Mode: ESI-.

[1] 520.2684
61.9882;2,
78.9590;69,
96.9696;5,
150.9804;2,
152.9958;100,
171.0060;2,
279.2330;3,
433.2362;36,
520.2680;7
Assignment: Likely formula C24H44NO9P ([M-H]-, ion C24H43NO9P-). Likely class: Glycerophospholipids. CE 27.5.

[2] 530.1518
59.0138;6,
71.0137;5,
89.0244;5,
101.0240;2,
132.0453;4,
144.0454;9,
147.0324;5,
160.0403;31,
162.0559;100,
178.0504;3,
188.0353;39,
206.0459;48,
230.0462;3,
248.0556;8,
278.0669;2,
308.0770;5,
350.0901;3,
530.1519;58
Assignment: Likely formula C22H29NO14 ([M-H]-, ion C22H28NO14-). CE 27.5.

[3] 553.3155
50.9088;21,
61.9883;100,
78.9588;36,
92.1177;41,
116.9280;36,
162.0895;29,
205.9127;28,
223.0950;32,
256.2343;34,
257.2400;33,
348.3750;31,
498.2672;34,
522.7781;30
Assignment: Unassigned. CE 27.5.

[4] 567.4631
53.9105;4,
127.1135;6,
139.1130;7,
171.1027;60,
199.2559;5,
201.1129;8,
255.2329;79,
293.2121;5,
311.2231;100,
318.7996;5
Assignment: Composition C34H63O6-; not identified further. Likely class: Fatty Acyls. CE 27.5.

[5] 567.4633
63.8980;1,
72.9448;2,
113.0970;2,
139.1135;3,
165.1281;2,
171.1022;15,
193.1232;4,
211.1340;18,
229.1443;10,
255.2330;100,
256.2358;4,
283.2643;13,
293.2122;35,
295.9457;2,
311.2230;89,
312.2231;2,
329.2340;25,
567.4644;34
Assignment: Composition C34H63O6-; not identified further. Likely class: Fatty Acyls. CE 27.5.

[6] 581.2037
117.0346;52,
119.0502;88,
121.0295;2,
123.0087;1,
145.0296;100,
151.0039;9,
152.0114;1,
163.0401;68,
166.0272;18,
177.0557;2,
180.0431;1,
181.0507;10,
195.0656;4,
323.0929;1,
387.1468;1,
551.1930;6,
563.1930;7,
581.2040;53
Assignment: Peaks explained: 163.0401 C9H7O3-, 145.0296 C9H5O2-, 119.0502 C8H7O-. Likely formula C31H34O11 ([M-H]-, ion C31H33O11-). CE 27.5.

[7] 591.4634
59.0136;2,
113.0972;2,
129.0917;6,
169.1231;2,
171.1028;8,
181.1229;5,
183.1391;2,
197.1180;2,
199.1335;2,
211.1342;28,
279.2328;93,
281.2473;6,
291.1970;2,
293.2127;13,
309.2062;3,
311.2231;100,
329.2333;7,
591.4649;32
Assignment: Peaks explained: 311.2231 C18H31O4-, 293.2127 C18H29O3-, 279.2328 C18H31O2-, 211.1342 C12H19O3-. Composition C36H63O6-; not identified further. Likely class: Fatty Acyls. CE 27.5.

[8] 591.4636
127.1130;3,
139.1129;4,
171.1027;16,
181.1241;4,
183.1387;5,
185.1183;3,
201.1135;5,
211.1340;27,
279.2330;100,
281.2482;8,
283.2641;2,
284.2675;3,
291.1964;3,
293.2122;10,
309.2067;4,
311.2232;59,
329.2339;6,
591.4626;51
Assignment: Assigned ions: 311.2232 C18H31O4-, 293.2122 C18H29O3-, 281.2482 C18H33O2-, 279.2330 C18H31O2-, 211.1340 C12H19O3-, 171.1027 C9H15O3-. Composition C36H63O6-; not identified further. Likely class: Fatty Acyls. CE 27.5.

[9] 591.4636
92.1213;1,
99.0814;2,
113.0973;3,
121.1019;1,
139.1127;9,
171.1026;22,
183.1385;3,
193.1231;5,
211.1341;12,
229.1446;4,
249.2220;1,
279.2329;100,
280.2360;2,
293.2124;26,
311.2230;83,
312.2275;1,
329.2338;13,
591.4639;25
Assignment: Composition C36H63O6-; not identified further. Likely class: Fatty Acyls. CE 27.5.

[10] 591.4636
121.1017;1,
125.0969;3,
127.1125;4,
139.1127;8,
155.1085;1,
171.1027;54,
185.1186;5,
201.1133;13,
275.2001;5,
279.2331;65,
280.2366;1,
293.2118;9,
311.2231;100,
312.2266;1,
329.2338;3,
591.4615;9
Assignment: Composition C36H63O6-; not identified further. Likely class: Fatty Acyls. CE 27.5.

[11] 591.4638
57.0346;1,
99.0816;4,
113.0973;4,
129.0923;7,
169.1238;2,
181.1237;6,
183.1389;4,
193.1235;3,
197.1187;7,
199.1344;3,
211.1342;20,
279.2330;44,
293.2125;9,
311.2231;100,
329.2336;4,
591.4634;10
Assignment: Composition C36H63O6-; not identified further. CE 27.5.

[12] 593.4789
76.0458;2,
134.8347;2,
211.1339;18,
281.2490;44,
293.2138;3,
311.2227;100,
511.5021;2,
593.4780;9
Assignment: Composition C36H65O6-; not identified further. CE 27.5.

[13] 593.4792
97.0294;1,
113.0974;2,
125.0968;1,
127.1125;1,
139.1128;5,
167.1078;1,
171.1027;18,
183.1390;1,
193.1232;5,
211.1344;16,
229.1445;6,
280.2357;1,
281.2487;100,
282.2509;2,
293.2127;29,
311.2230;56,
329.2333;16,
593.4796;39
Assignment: Composition C36H65O6-; not identified further. Likely class: Fatty Acyls. CE 27.5.

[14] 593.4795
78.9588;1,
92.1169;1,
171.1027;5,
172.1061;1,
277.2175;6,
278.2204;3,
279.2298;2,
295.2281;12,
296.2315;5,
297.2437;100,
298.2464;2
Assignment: Likely formula C36H66O6 ([M-H]-, ion C36H65O6-). Likely class: Fatty Acyls. CE 27.5.

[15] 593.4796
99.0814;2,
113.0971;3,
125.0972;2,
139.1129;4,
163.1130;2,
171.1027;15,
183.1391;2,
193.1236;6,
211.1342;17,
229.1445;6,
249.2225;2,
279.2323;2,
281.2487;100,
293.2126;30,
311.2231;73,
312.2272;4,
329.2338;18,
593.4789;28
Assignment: Fragments: 311.2231 C18H31O4-, 281.2487 C18H33O2-. Composition C36H65O6-; not identified further. Likely class: Fatty Acyls. CE 27.5.

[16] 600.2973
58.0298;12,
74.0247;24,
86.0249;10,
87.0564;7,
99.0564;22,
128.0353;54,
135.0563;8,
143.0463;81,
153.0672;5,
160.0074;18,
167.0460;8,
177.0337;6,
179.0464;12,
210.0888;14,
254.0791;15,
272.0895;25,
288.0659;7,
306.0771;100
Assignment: Likely formula C28H47N3O9S ([M-H]-, ion C28H46N3O9S-). Likely class: Carboxylic acids and derivatives. CE 27.5.

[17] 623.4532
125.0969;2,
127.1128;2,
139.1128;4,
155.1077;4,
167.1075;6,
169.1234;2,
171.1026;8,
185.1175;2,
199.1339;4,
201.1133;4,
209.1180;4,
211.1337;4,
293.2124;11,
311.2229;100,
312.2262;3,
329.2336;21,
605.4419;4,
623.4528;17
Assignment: Composition C36H63O8-; not identified further. CE 27.5.

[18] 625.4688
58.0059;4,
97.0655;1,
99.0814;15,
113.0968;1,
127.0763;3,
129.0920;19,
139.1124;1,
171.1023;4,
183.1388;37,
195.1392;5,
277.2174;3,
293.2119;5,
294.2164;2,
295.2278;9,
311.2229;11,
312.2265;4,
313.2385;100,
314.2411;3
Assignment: Main product ions: 313.2385 C18H33O4-, 183.1388 C11H19O2-, 129.0920 C7H13O2-. Ion formula probably C36H65O8-. CE 27.5.

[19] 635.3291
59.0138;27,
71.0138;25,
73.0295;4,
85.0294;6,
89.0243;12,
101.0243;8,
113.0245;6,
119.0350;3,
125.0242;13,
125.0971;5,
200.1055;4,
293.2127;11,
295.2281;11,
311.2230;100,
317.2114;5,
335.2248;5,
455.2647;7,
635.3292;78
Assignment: Likely formula C30H52O14 ([M-H]-, ion C30H51O14-). CE 27.5.

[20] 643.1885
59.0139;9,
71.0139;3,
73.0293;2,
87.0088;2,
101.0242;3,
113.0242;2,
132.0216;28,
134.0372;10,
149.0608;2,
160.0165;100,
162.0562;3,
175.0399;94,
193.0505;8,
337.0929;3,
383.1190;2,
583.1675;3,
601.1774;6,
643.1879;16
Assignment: Peaks explained: 193.0505 C10H9O4-, 175.0399 C10H7O3-, 59.0139 C2H3O2-. Likely formula C28H36O17 ([M-H]-, ion C28H35O17-). Likely class: Carboxylic acids and derivatives. CE 27.5.

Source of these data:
Species named by the depositors: Zea mays
MS platform: Q Exactive
Title: Reference metabolome of Zea mays, several tissues, redundant spectra removed
